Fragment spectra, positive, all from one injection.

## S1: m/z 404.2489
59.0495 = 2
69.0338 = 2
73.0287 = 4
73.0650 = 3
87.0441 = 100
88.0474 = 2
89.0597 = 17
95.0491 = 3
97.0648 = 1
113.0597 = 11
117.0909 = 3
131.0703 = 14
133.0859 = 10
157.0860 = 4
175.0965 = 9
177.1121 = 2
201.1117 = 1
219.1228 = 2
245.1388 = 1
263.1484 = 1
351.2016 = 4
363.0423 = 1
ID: The ion is C16H38NO10+. Another ion of the same compound would help confirm this. RT 2.3 min.
Annotated peaks: 73.0287 = C3H5O2+ | 87.0441 = C4H7O2+ | 89.0597 = C4H9O2+ | 113.0597 = C6H9O2+ | 131.0703 = C6H11O3+ | 175.0965 = C8H15O4+

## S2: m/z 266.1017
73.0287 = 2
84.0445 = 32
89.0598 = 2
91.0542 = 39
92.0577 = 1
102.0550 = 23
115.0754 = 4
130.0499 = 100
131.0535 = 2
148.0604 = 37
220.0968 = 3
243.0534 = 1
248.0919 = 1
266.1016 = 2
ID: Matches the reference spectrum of N-Phenylacetylglutamic acid. Formula C13H15NO5, ion [M+H]+, structure O=C(O)CCC(NC(=O)Cc1ccccc1)C(=O)O. Class: Organic acids and derivatives / Carboxylic acids and derivatives. RT 2.3 min.
Annotated peaks: 84.0445 = C4H6NO+ | 91.0542 = C7H7+ benzyl/tropylium | 102.0550 = C4H8NO2+ | 130.0499 = C5H8NO3+ | 148.0604 = C5H10NO4+ | 220.0968 = C12H14NO3+ loss of CH2O2 | 266.1016 = C13H16NO5+ precursor

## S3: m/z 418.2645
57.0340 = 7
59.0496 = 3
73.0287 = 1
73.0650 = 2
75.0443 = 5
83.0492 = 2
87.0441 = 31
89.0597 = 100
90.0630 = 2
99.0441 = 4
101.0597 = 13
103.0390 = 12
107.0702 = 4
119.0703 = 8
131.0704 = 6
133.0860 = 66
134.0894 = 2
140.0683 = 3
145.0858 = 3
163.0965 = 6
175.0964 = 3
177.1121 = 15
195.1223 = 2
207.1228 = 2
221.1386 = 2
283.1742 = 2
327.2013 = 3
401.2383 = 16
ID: Ion C17H40NO10+, likely [M+NH4]+ of C17H36O10; structure open. RT 2.3 min.
Annotated peaks: 57.0340 = C3H5O+ | 75.0443 = C3H7O2+ | 87.0441 = C4H7O2+ | 89.0597 = C4H9O2+ | 101.0597 = C5H9O2+ | 103.0390 = C4H7O3+ | 107.0702 = C4H11O3+ | 119.0703 = C5H11O3+ | 131.0704 = C6H11O3+ | 163.0965 = C7H15O4+ | 177.1121 = C8H17O4+ | 401.2383 = C17H37O10+ loss of NH3

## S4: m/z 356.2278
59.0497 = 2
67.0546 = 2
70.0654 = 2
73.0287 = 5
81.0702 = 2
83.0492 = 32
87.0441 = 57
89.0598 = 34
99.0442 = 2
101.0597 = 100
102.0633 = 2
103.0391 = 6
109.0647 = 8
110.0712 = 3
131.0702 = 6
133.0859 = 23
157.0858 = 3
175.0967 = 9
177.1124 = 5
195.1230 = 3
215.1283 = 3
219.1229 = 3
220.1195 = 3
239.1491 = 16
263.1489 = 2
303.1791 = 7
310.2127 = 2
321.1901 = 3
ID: Ion C15H34NO8+, likely [M+NH4]+ of C15H30O8; structure open. RT 2.3 min.
Annotated peaks: 73.0287 = C3H5O2+ | 83.0492 = C5H7O+ | 87.0441 = C4H7O2+ | 89.0598 = C4H9O2+ | 101.0597 = C5H9O2+ | 103.0391 = C4H7O3+ | 109.0647 = C7H9O+ | 131.0702 = C6H11O3+ | 175.0967 = C8H15O4+ | 177.1124 = C8H17O4+ | 239.1491 = C10H23O6+ | 303.1791 = C15H27O6+ loss of 2 H2O + NH3

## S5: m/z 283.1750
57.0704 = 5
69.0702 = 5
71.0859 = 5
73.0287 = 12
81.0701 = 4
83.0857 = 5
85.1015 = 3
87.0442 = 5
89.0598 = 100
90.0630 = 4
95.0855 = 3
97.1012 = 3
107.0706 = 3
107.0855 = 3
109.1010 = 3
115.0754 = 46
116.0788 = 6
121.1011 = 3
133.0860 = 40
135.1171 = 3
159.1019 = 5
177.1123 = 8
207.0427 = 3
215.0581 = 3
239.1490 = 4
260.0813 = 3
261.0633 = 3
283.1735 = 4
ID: The ion is C12H27O7+. Likely class: Organooxygen compounds. RT 2.3 min.
Annotated peaks: 57.0704 = C4H9+ | 69.0702 = C5H9+ | 71.0859 = C5H11+ | 73.0287 = C3H5O2+ | 81.0701 = C6H9+ | 83.0857 = C6H11+ | 87.0442 = C4H7O2+ | 89.0598 = C4H9O2+ | 115.0754 = C6H11O2+ | 177.1123 = C8H17O4+ | 283.1735 = C12H27O7+ precursor

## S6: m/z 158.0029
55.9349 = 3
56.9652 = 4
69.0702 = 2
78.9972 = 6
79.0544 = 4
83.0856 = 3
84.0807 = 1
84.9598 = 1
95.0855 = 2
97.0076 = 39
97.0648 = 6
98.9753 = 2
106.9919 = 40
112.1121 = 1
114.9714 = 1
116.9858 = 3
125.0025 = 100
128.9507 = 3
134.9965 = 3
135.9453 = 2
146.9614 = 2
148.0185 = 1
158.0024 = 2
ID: Unknown. RT 2.4 min.

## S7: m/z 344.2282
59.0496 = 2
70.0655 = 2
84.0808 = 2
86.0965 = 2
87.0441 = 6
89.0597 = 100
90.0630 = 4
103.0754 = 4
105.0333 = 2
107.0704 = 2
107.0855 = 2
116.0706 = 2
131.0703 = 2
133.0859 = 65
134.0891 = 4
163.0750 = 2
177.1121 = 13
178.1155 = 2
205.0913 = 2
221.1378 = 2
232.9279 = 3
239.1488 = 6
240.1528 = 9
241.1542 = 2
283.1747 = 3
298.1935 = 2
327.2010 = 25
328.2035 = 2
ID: C14H30O8, seen as [M+NH4]+; assigned to heptaethylene glycol, OCCOCCOCCOCCOCCOCCOCCO. Likely class: Organooxygen compounds. RT 2.4 min.
Candidates for C14H30O8 [M+NH4]+, with the chance of each: heptaethylene glycol, OCCOCCOCCOCCOCCOCCOCCO 0.94 | something else 0.06
Annotated peaks: 87.0441 = C4H7O2+ | 89.0597 = C4H9O2+ | 177.1121 = C8H17O4+ | 239.1488 = C10H23O6+ | 327.2010 = C14H31O8+ loss of NH3

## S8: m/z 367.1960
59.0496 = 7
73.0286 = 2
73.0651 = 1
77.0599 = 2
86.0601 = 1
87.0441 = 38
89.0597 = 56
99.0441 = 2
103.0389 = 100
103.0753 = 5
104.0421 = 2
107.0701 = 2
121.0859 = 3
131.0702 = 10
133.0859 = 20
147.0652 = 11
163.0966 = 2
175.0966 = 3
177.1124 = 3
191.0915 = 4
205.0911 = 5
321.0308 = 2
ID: Ion C16H31O9+, likely [M+H]+ of C16H30O9; structure open. RT 2.4 min.
Candidates for C16H30O9 [M+H]+, with the chance of each: O=C1COCCOCCOCCOCCOCCOCCOCCO1 (in silico) 0.17 | something else 0.83
Annotated peaks: 59.0496 = C3H7O+ | 87.0441 = C4H7O2+ | 89.0597 = C4H9O2+ | 103.0389 = C4H7O3+ | 103.0753 = C5H11O2+ | 131.0702 = C6H11O3+ | 147.0652 = C6H11O4+ | 191.0915 = C8H15O5+

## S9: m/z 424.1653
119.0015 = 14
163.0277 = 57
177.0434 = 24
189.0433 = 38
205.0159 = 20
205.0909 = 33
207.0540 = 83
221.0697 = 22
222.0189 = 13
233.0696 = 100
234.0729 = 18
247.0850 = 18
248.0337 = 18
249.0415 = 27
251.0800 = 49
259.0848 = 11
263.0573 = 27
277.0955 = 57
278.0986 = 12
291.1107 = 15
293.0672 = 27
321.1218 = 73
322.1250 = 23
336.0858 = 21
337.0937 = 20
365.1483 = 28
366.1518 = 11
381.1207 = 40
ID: Unknown. RT 2.4 min.

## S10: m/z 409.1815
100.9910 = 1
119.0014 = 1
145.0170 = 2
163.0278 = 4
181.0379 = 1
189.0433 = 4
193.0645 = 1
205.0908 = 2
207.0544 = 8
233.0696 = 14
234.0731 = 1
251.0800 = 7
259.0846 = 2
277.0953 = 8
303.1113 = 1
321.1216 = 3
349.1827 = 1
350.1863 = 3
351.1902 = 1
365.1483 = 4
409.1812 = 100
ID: No annotation. RT 2.4 min.

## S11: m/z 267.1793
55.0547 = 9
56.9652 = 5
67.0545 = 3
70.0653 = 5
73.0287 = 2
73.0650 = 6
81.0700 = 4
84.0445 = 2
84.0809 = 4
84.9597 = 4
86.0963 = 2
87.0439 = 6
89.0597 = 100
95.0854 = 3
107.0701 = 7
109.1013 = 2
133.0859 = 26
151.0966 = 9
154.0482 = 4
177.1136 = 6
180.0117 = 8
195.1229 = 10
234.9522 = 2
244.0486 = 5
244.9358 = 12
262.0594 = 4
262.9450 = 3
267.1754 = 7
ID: Ion C12H27O6+, likely [M+H]+ of C12H26O6; structure open. Likely class: Organooxygen compounds. RT 2.5 min.
Annotated peaks: 55.0547 = C4H7+ | 73.0650 = C4H9O+ | 81.0700 = C6H9+ | 87.0439 = C4H7O2+ | 89.0597 = C4H9O2+ | 107.0701 = C4H11O3+ | 151.0966 = C6H15O4+ | 195.1229 = C8H19O5+ loss of C4H8O

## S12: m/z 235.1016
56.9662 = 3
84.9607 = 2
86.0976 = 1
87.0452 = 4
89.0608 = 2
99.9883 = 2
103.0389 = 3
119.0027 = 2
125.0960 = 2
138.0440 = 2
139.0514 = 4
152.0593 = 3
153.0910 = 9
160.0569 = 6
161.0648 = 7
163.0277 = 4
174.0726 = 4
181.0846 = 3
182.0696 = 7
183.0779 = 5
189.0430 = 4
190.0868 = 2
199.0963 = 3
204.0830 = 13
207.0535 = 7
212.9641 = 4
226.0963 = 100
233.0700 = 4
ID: No confident match or formula. RT 2.5 min.

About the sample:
Organism or sample type: Homo sapiens
MS platform: Q Exactive
Study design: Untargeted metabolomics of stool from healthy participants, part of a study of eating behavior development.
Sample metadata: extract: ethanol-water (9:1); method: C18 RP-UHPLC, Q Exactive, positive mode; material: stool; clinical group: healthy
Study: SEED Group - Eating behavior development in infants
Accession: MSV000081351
